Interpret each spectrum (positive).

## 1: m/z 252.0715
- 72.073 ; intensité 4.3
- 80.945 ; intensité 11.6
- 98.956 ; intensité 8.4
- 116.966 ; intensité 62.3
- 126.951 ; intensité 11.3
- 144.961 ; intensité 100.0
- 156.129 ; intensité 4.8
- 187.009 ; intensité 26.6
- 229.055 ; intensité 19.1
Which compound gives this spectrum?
Not annotated. Eluted at 88 s.

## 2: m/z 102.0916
- 57.070 ; intensité 11.8 = C4H9+
- 60.045 ; intensité 100.0 = C2H6NO+
- 60.081 ; intensité 12.2 = C3H10N+
- 74.060 ; intensité 7.2 = C3H8NO+
- 85.028 ; intensité 7.5
- 102.091 ; intensité 55.9 = C5H12NO+ (precursor)
Best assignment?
Ion formula C5H12NO+; adduct and structure open. Eluted at 91 s.

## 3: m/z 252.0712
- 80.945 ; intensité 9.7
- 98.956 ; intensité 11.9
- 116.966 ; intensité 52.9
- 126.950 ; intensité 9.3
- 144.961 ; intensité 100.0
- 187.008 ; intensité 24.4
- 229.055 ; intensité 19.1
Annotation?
Unassigned. Eluted at 96 s.

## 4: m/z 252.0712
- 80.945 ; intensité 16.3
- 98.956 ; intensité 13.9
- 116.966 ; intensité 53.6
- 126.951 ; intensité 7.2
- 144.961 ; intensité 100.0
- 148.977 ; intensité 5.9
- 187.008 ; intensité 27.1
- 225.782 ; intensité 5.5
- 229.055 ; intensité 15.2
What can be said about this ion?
No confident match or formula. Eluted at 100 s.

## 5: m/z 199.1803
- 55.054 ; intensité 7.4 = C4H7+
- 55.935 ; intensité 7.5
- 57.070 ; intensité 7.5 = C4H9+
- 69.070 ; intensité 9.5 = C5H9+
- 72.044 ; intensité 8.6 = C3H6NO+
- 74.096 ; intensité 100.0 = C4H12N+
- 83.086 ; intensité 10.9 = C6H11+
- 100.076 ; intensité 23.2 = C5H10NO+
- 111.116 ; intensité 8.3 = C8H15+
- 128.951 ; intensité 31.4
- 135.945 ; intensité 8.2
- 158.961 ; intensité 11.0
- 176.972 ; intensité 10.2
- 199.180 ; intensité 27.6 = C11H23N2O+ (precursor)
What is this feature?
C11H23N2O+; most likely C11H22N2O as [M+H]+. No structure assigned. Eluted at 161 s.
Structure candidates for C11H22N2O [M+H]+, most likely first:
  3-cyclohexyl-1,1-diethylurea, CCN(CC)C(=O)NC1CCCCC1, p=0.20
  something else, p=0.80

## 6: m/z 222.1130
- 51.020 ; intensité 5.1
- 58.065 ; intensité 44.1 = C3H8N+
- 59.073 ; intensité 8.6
- 91.054 ; intensité 35.3 = C7H7+
- 107.049 ; intensité 8.8 = C7H7O+
- 119.049 ; intensité 36.8 = C8H7O+
- 135.044 ; intensité 21.1 = C8H7O2+
- 163.039 ; intensité 25.2 = C9H7O3+
- 163.052 ; intensité 6.4
- 178.122 ; intensité 19.9 = C11H16NO+
- 222.113 ; intensité 100.0 = C12H16NO3+ (precursor)
Annotation?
Ion formula C12H16NO3+; adduct and structure open. Eluted at 182 s.

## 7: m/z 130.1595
- 57.070 ; intensité 6.6 = C4H9+
- 74.024 ; intensité 3.5
- 74.097 ; intensité 8.0 = C4H12N+
- 77.999 ; intensité 2.2
- 87.004 ; intensité 12.6
- 88.112 ; intensité 54.1 = C5H14N+
- 113.964 ; intensité 2.3
- 130.159 ; intensité 100.0 = C8H20N+ (precursor)
What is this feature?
Ion formula C8H20N+; adduct and structure open. Class: Organonitrogen compounds. Eluted at 215 s.

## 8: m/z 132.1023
- 69.070 ; intensité 8.1 = C5H9+
- 86.097 ; intensité 100.0 = C5H12N+
- 88.004 ; intensité 21.1
- 89.002 ; intensité 13.0
- 97.010 ; intensité 10.0
- 98.007 ; intensité 7.6
Identity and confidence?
C6H14NO2+; most likely C6H13NO2 as [M+H]+. No structure assigned. Eluted at 221 s.
Structure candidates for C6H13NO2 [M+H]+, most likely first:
  Leucine, CC(C)CC(N)C(=O)O, p=0.13
  Isoleucine, CCC(C)C(N)C(=O)O, p=0.06
  Norleucine, CCCCC(N)C(=O)O, p=0.04
  something else, p=0.77

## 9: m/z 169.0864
- 62.049 ; intensité 7.7
- 74.961 ; intensité 6.8
- 79.054 ; intensité 18.7 = C6H7+
- 81.070 ; intensité 62.5 = C6H9+
- 95.085 ; intensité 11.7 = C7H11+
- 99.080 ; intensité 8.9 = C6H11O+
- 109.065 ; intensité 100.0 = C7H9O+
- 111.044 ; intensité 23.7 = C6H7O2+
- 123.081 ; intensité 63.6 = C8H11O+
- 125.059 ; intensité 8.0 = C7H9O2+
- 127.076 ; intensité 11.8 = C7H11O2+
- 147.812 ; intensité 7.5
- 165.064 ; intensité 7.0
- 169.086 ; intensité 16.2 = C9H13O3+ (precursor)
Annotation?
C9H13O3+; most likely C9H12O3 as [M+H]+. No structure assigned. Eluted at 223 s.
Structure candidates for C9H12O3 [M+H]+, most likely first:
  3-methyl-2-(3-oxobutyl)-2H-furan-5-one, CC(=O)CCC1OC(=O)C=C1C, p=0.27
  3,5-dimethyl-5-(2-oxopropyl)furan-2-one, CC(=O)CC1(C)C=C(C)C(=O)O1, p=0.14
  CC(=O)CCC1=C(C)COC1=O (in silico), p=0.05
  something else, p=0.54

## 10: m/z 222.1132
- 53.957 ; intensité 5.1
- 58.065 ; intensité 41.5 = C3H8N+
- 91.054 ; intensité 33.8 = C7H7+
- 107.050 ; intensité 8.6 = C7H7O+
- 110.915 ; intensité 6.0
- 118.042 ; intensité 10.2
- 119.050 ; intensité 33.3 = C8H7O+
- 125.151 ; intensité 6.4
- 135.045 ; intensité 32.8 = C8H7O2+
- 163.039 ; intensité 10.4 = C9H7O3+
- 178.123 ; intensité 27.9 = C11H16NO+
- 222.113 ; intensité 100.0 = C12H16NO3+ (precursor)
Annotation?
Ion formula C12H16NO3+; adduct and structure open. Eluted at 232 s.

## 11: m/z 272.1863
- 53.926 ; intensité 4.9
- 58.065 ; intensité 100.0 = C3H8N+
- 59.935 ; intensité 5.3
- 68.936 ; intensité 6.2
- 79.027 ; intensité 5.9
- 81.070 ; intensité 20.7 = C6H9+
- 84.081 ; intensité 15.0 = C5H10N+
- 123.117 ; intensité 26.5 = C9H15+
- 125.097 ; intensité 8.3 = C8H13O+
- 251.846 ; intensité 6.8
- 253.898 ; intensité 7.5
- 272.185 ; intensité 96.5 = C14H26NO4+ (precursor)
What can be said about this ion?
C14H26NO4+; most likely C14H25NO4 as [M+H]+. No structure assigned. Eluted at 232 s.
Structure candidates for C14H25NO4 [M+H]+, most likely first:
  COC(=O)CCC(=O)OC1CC(C)(C)NC(C)(C)C1, p=0.25
  CC1(C)CC(OC(=O)CCCC(=O)O)CC(C)(C)N1, p=0.23
  CC(CC(=O)OC1CC(C)(C)NC(C)(C)C1)C(=O)O, p=0.04
  something else, p=0.48

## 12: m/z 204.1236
- 67.993 ; intensité 6.8
- 74.044 ; intensité 6.2
- 81.070 ; intensité 30.7 = C6H9+
- 109.065 ; intensité 100.0 = C7H9O+
- 111.044 ; intensité 7.0 = C6H7O2+
- 123.080 ; intensité 36.2 = C8H11O+
- 138.055 ; intensité 9.4
- 141.091 ; intensité 10.2 = C8H13O2+
- 167.926 ; intensité 6.4
- 169.086 ; intensité 63.9 = C9H13O3+
- 187.097 ; intensité 16.9 = C9H15O4+
What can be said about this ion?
Ion formula C9H18NO4+; adduct and structure open. Class: Lactones. Eluted at 232 s.

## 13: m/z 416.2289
- 57.070 ; intensité 6.1 = C4H9+
- 67.055 ; intensité 6.2 = C5H7+
- 81.070 ; intensité 39.9 = C6H9+
- 84.081 ; intensité 23.4 = C5H10N+
- 99.044 ; intensité 49.0 = C5H7O2+
- 102.092 ; intensité 25.5 = C5H12NO+
- 115.039 ; intensité 30.4 = C5H7O3+
- 123.117 ; intensité 41.8 = C9H15+
- 129.055 ; intensité 6.0 = C6H9O3+
- 145.049 ; intensité 10.1 = C6H9O4+
- 159.065 ; intensité 48.9 = C7H11O4+
- 202.107 ; intensité 7.1 = C9H16NO4+
- 216.123 ; intensité 97.7 = C10H18NO4+
- 416.228 ; intensité 100.0 = C20H34NO8+ (precursor)
Annotation?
C20H34NO8+; most likely C20H33NO8 as [M+H]+. No structure assigned. Eluted at 237 s.

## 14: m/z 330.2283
- 76.076 ; intensité 7.5 = C3H10NO+
- 81.070 ; intensité 16.9 = C6H9+
- 84.081 ; intensité 20.1 = C5H10N+
- 95.086 ; intensité 4.8 = C7H11+
- 115.039 ; intensité 5.7 = C5H7O3+
- 116.107 ; intensité 100.0 = C6H14NO+
- 123.117 ; intensité 23.3 = C9H15+
- 330.227 ; intensité 62.5 = C17H32NO5+ (precursor)
Annotation?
C17H32NO5+; most likely C17H31NO5 as [M+H]+. No structure assigned. Class: Fatty Acyls. Eluted at 241 s.
Structure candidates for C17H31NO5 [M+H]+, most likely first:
  COCCN1C(C)(C)CC(OC(=O)CCCC(=O)O)CC1(C)C (in silico), p=0.09
  COCCN1C(C)(C)CC(OC(=O)CCC(=O)OC)CC1(C)C (in silico), p=0.06
  something else, p=0.85

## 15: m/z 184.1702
- 57.070 ; intensité 9.8 = C4H9+
- 62.060 ; intensité 75.5 = C2H8NO+
- 67.055 ; intensité 7.9 = C5H7+
- 81.070 ; intensité 95.0 = C6H9+
- 83.049 ; intensité 4.8 = C5H7O+
- 95.086 ; intensité 18.2 = C7H11+
- 113.964 ; intensité 9.3
- 114.957 ; intensité 8.1
- 116.972 ; intensité 24.9
- 117.980 ; intensité 33.9
- 123.117 ; intensité 100.0 = C9H15+
- 143.896 ; intensité 4.9
- 161.969 ; intensité 7.2
- 184.170 ; intensité 12.8 = C11H22NO+ (precursor)
Annotation?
Ion formula C11H22NO+; adduct and structure open. Eluted at 249 s.

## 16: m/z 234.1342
- 55.055 ; intensité 6.5 = C4H7+
- 83.049 ; intensité 13.0 = C5H7O+
- 89.060 ; intensité 5.5 = C4H9O2+
- 101.060 ; intensité 7.6 = C5H9O2+
- 111.044 ; intensité 38.4 = C6H7O2+
- 155.071 ; intensité 35.8 = C8H11O3+
- 173.081 ; intensité 37.0 = C8H13O4+
- 199.096 ; intensité 4.1 = C10H15O4+
- 217.107 ; intensité 100.0 = C10H17O5+
Best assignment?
Ion formula C10H20NO5+; adduct and structure open. Eluted at 263 s.

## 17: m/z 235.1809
- 86.097 ; intensité 100.0 = C5H12N+
- 111.044 ; intensité 5.9
- 112.048 ; intensité 4.7
- 156.074 ; intensité 9.1
- 174.085 ; intensité 8.0
- 218.111 ; intensité 30.6
- 235.182 ; intensité 23.3 = C14H23N2O+ (precursor)
Annotation?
C14H23N2O+; most likely C14H22N2O as [M+H]+. No structure assigned. Eluted at 266 s.

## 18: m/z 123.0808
- 50.024 ; intensité 2.4
- 62.000 ; intensité 2.8
- 67.054 ; intensité 5.2 = C5H7+
- 72.967 ; intensité 2.7
- 79.018 ; intensité 3.0 = C5H3O+
- 79.054 ; intensité 3.8 = C6H7+
- 81.070 ; intensité 4.8 = C6H9+
- 95.049 ; intensité 6.6 = C6H7O+
- 95.085 ; intensité 4.8 = C7H11+
- 96.044 ; intensité 5.1
- 97.988 ; intensité 2.8
- 123.081 ; intensité 100.0 = C8H11O+ (precursor)
Annotation?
C8H11O+; most likely C8H10O as [M+H]+. No structure assigned. Eluted at 269 s.
Structure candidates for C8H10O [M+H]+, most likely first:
  4-Ethylphenol, CCc1ccc(O)cc1, p=0.33
  2-Ethylphenol, CCc1ccccc1O, p=0.05
  3-Ethylphenol, CCc1cccc(O)c1, p=0.05
  something else, p=0.57

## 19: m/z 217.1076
- 55.055 ; intensité 30.0 = C4H7+
- 83.049 ; intensité 51.3 = C5H7O+
- 89.060 ; intensité 19.9 = C4H9O2+
- 101.060 ; intensité 23.1 = C5H9O2+
- 111.044 ; intensité 95.7 = C6H7O2+
- 113.060 ; intensité 5.7 = C6H9O2+
- 127.076 ; intensité 6.9 = C7H11O2+
- 129.055 ; intensité 16.8 = C6H9O3+
- 155.070 ; intensité 100.0 = C8H11O3+
- 173.081 ; intensité 86.8 = C8H13O4+
- 199.096 ; intensité 8.8 = C10H15O4+
- 217.107 ; intensité 89.2 = C10H17O5+ (precursor)
What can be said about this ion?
Ion formula C10H17O5+; adduct and structure open. Eluted at 270 s.

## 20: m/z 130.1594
- 57.070 ; intensité 5.3 = C4H9+
- 74.024 ; intensité 3.9
- 74.097 ; intensité 6.0 = C4H12N+
- 77.999 ; intensité 3.6
- 87.004 ; intensité 15.0
- 88.112 ; intensité 51.0 = C5H14N+
- 113.964 ; intensité 2.4
- 130.159 ; intensité 100.0 = C8H20N+ (precursor)
Which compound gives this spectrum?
Ion formula C8H20N+; adduct and structure open. Eluted at 276 s.

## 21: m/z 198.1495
- 81.070 ; intensité 30.3 = C6H9+
- 83.073 ; intensité 15.4
- 100.076 ; intensité 100.0 = C5H10NO+
- 144.966 ; intensité 4.2
- 198.149 ; intensité 48.2 = C11H20NO2+ (precursor)
Identity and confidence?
Ion formula C11H20NO2+; adduct and structure open. Eluted at 305 s.

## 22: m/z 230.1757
- 55.055 ; intensité 11.1 = C4H7+
- 57.070 ; intensité 12.1 = C4H9+
- 69.070 ; intensité 18.0 = C5H9+
- 81.070 ; intensité 10.3 = C6H9+
- 83.086 ; intensité 19.3 = C6H11+
- 93.070 ; intensité 10.3 = C7H9+
- 95.086 ; intensité 10.1 = C7H11+
- 107.086 ; intensité 9.6 = C8H11+
- 121.101 ; intensité 9.8 = C9H13+
- 149.132 ; intensité 15.8 = C11H17+
- 151.808 ; intensité 8.3
- 166.159 ; intensité 25.2 = C11H20N+
- 167.143 ; intensité 7.8 = C11H19O+
- 212.165 ; intensité 100.0 = C12H22NO2+
Identity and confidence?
C12H24NO3+; most likely C12H23NO3 as [M+H]+. No structure assigned. Class: Fatty Acyls. Eluted at 311 s.
Structure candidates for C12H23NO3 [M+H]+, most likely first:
  12-amino-12-oxododecanoic acid, NC(=O)CCCCCCCCCCC(=O)O (in silico), p=0.21
  something else, p=0.79

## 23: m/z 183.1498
- 56.943 ; intensité 15.2
- 57.070 ; intensité 14.3 = C4H9+
- 72.081 ; intensité 100.0 = C4H10N+
- 72.937 ; intensité 8.3
- 97.969 ; intensité 10.5
- 113.964 ; intensité 53.0
- 123.080 ; intensité 4.3 = C8H11O+
- 131.974 ; intensité 10.4
- 141.959 ; intensité 10.3
- 156.138 ; intensité 6.7 = C9H18NO+
- 159.969 ; intensité 9.2
What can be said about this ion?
C10H19N2O+; most likely C10H18N2O as [M+H]+. No structure assigned. Eluted at 313 s.

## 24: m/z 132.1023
- 69.070 ; intensité 7.0 = C5H9+
- 86.097 ; intensité 100.0 = C5H12N+
- 88.004 ; intensité 18.9
- 89.002 ; intensité 11.2
- 97.010 ; intensité 7.7
- 98.007 ; intensité 4.3
Which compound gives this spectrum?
C6H14NO2+; most likely C6H13NO2 as [M+H]+. No structure assigned. Class: Carboxylic acids and derivatives. Eluted at 313 s.
Structure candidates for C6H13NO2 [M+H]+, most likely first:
  Leucine, CC(C)CC(N)C(=O)O, p=0.13
  Isoleucine, CCC(C)C(N)C(=O)O, p=0.06
  Norleucine, CCCCC(N)C(=O)O, p=0.04
  something else, p=0.77

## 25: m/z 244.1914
- 55.055 ; intensité 8.7 = C4H7+
- 57.070 ; intensité 8.6 = C4H9+
- 69.070 ; intensité 10.8 = C5H9+
- 79.054 ; intensité 6.4 = C6H7+
- 81.070 ; intensité 16.2 = C6H9+
- 83.086 ; intensité 13.3 = C6H11+
- 93.070 ; intensité 6.6 = C7H9+
- 95.086 ; intensité 10.5 = C7H11+
- 97.101 ; intensité 4.7 = C7H13+
- 107.086 ; intensité 9.2 = C8H11+
- 121.101 ; intensité 7.3 = C9H13+
- 163.148 ; intensité 10.5 = C12H19+
- 180.175 ; intensité 15.4 = C12H22N+
- 226.180 ; intensité 100.0 = C13H24NO2+
Best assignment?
C13H26NO3+; most likely C13H25NO3 as [M+H]+. No structure assigned. Eluted at 329 s.
Structure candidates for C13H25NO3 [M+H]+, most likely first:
  13-amino-13-oxotridecanoic acid, NC(=O)CCCCCCCCCCCC(=O)O (in silico), p=0.21
  something else, p=0.79

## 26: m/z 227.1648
- 57.070 ; intensité 18.6 = C4H9+
- 123.081 ; intensité 6.3 = C8H11O+
- 125.096 ; intensité 4.3 = C8H13O+
- 153.091 ; intensité 10.6 = C9H13O2+
- 209.154 ; intensité 100.0 = C13H21O2+
- 227.163 ; intensité 6.2 = C13H23O3+ (precursor)
What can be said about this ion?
Ion formula C13H23O3+; adduct and structure open. Eluted at 339 s.

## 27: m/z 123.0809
- 54.960 ; intensité 3.7
- 67.055 ; intensité 5.0 = C5H7+
- 78.959 ; intensité 4.6
- 79.018 ; intensité 4.8 = C5H3O+
- 81.070 ; intensité 13.0 = C6H9+
- 95.086 ; intensité 5.3 = C7H11+
- 123.081 ; intensité 100.0 = C8H11O+ (precursor)
Identity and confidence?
C8H11O+; most likely C8H10O as [M+H]+. No structure assigned. Eluted at 358 s.
Structure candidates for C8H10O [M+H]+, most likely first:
  4-Ethylphenol, CCc1ccc(O)cc1, p=0.09
  2-Phenylethanol, OCCc1ccccc1, p=0.04
  2-Ethylphenol, CCc1ccccc1O, p=0.03
  2-Methylbenzyl alcohol, Cc1ccccc1CO, p=0.03
  something else, p=0.81

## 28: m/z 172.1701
- 57.070 ; intensité 7.3 = C4H9+
- 62.061 ; intensité 6.3 = C2H8NO+
- 72.044 ; intensité 14.2 = C3H6NO+
- 84.081 ; intensité 7.5 = C5H10N+
- 89.071 ; intensité 16.9
- 90.903 ; intensité 13.2
- 102.092 ; intensité 54.9 = C5H12NO+
- 131.930 ; intensité 8.1
- 140.999 ; intensité 6.8
- 148.977 ; intensité 20.1
- 149.941 ; intensité 11.6
- 172.170 ; intensité 100.0 = C10H22NO+ (precursor)
What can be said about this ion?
C10H22NO+; most likely C10H21NO as [M+H]+. No structure assigned. Eluted at 359 s.

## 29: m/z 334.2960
- 56.050 ; intensité 4.8 = C3H6N+
- 57.070 ; intensité 4.0 = C4H9+
- 58.065 ; intensité 5.8 = C3H8N+
- 88.076 ; intensité 32.8 = C4H10NO+
- 107.957 ; intensité 3.8
- 132.102 ; intensité 10.9 = C6H14NO2+
- 178.100 ; intensité 4.4
- 242.248 ; intensité 24.0 = C15H32NO+
- 286.275 ; intensité 9.6 = C17H36NO2+
- 334.296 ; intensité 100.0 = C18H40NO4+ (precursor)
Best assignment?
Ion formula C18H40NO4+; adduct and structure open. Eluted at 365 s.

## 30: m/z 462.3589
- 60.056 ; intensité 5.8
- 62.060 ; intensité 15.2 = C2H8NO+
- 85.065 ; intensité 6.6 = C5H9O+
- 92.934 ; intensité 5.7
- 102.092 ; intensité 16.6 = C5H12NO+
- 170.194 ; intensité 6.8
- 219.174 ; intensité 60.2 = C15H23O+
- 263.902 ; intensité 7.8
- 266.174 ; intensité 9.0 = C15H24NO3+
- 332.190 ; intensité 7.3
- 362.269 ; intensité 28.7 = C22H36NO3+
- 462.358 ; intensité 100.0 = C28H48NO4+ (precursor)
Annotation?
C28H48NO4+; most likely C28H47NO4 as [M+H]+. No structure assigned. Eluted at 369 s.
Structure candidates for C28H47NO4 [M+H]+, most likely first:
  CC(C)(C)c1cc(CCC(=O)OCCN2C(C)(C)CC(O)CC2(C)C)cc(C(C)(C)C)c1O (in silico), p=0.21
  CC(C)(C)c1cc(CCC(=O)OC2CC(C)(C)N(CCO)C(C)(C)C2)cc(C(C)(C)C)c1O, p=0.04
  CCCCc1cc(CCC(=O)OCCN2C(C)(C)CC(O)CC2(C)C)cc(CCCC)c1O, p=0.04
  something else, p=0.71

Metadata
Instrument: Q Exactive
Run type: blank
Data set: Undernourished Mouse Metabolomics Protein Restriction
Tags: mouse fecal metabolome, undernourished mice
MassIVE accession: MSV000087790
